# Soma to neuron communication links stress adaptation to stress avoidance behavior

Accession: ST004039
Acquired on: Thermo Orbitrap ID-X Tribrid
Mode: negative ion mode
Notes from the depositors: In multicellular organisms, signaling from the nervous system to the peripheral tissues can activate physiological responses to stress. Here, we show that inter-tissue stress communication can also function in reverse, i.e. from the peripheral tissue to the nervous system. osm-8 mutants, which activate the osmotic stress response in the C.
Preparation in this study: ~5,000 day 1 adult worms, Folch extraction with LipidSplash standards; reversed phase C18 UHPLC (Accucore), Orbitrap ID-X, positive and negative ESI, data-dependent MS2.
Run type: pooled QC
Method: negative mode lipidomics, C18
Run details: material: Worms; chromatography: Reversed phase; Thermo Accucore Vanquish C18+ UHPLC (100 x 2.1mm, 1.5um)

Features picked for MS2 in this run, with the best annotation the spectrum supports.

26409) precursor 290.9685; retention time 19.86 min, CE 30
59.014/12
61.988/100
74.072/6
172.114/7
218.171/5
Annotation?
No annotation.

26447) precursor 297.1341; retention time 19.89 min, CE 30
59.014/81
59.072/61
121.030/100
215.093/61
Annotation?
The ion is C15H21O6-.
Peak formulas, by exact mass: 215.093: C10H15O5-; 121.030: C7H5O2-; 59.014: C2H3O2-

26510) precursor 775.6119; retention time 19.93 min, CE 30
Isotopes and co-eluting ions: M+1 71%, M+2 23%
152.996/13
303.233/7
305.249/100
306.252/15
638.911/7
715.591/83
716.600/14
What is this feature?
Not annotated.

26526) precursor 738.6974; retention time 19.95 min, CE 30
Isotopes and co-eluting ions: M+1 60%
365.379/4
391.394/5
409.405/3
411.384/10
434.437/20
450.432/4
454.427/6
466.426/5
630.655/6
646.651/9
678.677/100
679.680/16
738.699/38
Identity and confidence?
The ion is C46H92NO5-.
Peak formulas, by exact mass: 738.699: C46H92NO5- (precursor); 678.677: C44H88NO3-; 646.651: C43H84NO2-; 630.655: C43H84NO-; 466.426: C29H56NO3-; 454.427: C28H56NO3-; 434.437: C29H56NO-; 411.384: C26H51O3-; 391.394: C27H51O-

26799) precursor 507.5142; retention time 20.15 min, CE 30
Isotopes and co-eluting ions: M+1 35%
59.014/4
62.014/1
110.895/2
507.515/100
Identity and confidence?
The ion is C34H67O2-.
Peak formulas, by exact mass: 507.515: C34H67O2- (precursor); 59.014: C2H3O2-

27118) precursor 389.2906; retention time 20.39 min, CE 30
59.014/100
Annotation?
The ion is C21H41O6-.
Peak formulas, by exact mass: 59.014: C2H3O2-

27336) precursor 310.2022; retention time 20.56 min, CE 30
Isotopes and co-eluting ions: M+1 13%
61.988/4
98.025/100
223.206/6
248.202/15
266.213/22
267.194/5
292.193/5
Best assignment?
Ion C17H28NO4-, likely [M-H]- of C17H29NO4; structure open.
Peak formulas, by exact mass: 292.193: C17H26NO3-; 266.213: C16H28NO2-; 248.202: C16H26NO-; 223.206: C15H27O-; 98.025: C4H4NO2-

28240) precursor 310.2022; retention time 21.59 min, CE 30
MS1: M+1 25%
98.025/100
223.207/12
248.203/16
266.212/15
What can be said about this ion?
Ion C17H28NO4-, likely [M-H]- of C17H29NO4; structure open.
Peak formulas, by exact mass: 266.212: C16H28NO2-; 223.207: C15H27O-; 98.025: C4H4NO2-

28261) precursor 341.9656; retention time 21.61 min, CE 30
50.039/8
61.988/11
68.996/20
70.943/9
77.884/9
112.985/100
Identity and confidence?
Unknown.

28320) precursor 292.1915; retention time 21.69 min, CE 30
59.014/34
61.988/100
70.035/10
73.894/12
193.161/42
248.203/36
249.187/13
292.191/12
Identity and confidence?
The ion is C17H26NO3-. Another ion of the same compound would help confirm this.
Peak formulas, by exact mass: 292.191: C17H26NO3- (precursor); 249.187: C16H25O2-; 248.203: C16H26NO-; 193.161: C13H21O-; 59.014: C2H3O2-

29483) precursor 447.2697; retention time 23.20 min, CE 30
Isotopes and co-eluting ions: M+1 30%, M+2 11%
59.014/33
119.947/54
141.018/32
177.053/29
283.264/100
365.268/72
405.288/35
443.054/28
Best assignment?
Not annotated.

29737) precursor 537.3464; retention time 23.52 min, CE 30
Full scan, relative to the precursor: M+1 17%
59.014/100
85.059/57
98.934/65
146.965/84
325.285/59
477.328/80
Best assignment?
No confident match or formula.

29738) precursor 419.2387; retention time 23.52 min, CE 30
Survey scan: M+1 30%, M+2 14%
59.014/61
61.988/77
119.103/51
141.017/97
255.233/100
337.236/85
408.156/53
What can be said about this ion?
No confident match or formula.

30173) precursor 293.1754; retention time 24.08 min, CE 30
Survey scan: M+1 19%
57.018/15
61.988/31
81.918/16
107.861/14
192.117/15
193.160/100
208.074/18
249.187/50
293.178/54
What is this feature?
Unassigned.

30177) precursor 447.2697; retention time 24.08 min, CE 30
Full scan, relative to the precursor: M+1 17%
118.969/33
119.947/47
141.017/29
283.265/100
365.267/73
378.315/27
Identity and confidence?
Unassigned.

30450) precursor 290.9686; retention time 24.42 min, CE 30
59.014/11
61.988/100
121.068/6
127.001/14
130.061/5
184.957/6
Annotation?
Not annotated.

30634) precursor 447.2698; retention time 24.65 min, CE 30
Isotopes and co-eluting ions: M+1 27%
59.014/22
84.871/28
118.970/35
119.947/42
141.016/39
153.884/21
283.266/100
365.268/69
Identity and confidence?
Unassigned.

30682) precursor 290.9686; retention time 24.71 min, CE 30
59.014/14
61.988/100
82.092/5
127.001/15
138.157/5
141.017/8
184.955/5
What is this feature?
No confident match or formula.

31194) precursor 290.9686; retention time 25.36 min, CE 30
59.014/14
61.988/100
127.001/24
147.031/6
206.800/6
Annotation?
Not annotated.

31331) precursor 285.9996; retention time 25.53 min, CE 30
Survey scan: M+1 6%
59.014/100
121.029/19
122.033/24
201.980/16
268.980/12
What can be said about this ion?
No annotation.

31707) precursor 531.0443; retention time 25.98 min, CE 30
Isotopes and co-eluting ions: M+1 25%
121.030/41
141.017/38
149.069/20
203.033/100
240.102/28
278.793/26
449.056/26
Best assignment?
Unknown.

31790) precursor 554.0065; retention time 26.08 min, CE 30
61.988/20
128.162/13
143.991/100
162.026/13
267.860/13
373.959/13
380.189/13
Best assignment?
No annotation.

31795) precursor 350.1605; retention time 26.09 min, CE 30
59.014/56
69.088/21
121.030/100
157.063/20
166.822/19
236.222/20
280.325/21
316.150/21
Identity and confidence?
The ion is C18H24NO6-.
Peak formulas, by exact mass: 121.030: C7H5O2-; 59.014: C2H3O2-

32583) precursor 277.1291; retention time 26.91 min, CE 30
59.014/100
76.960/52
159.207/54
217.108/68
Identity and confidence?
The ion is C12H21O7-.
Peak formulas, by exact mass: 217.108: C10H17O5-; 59.014: C2H3O2-
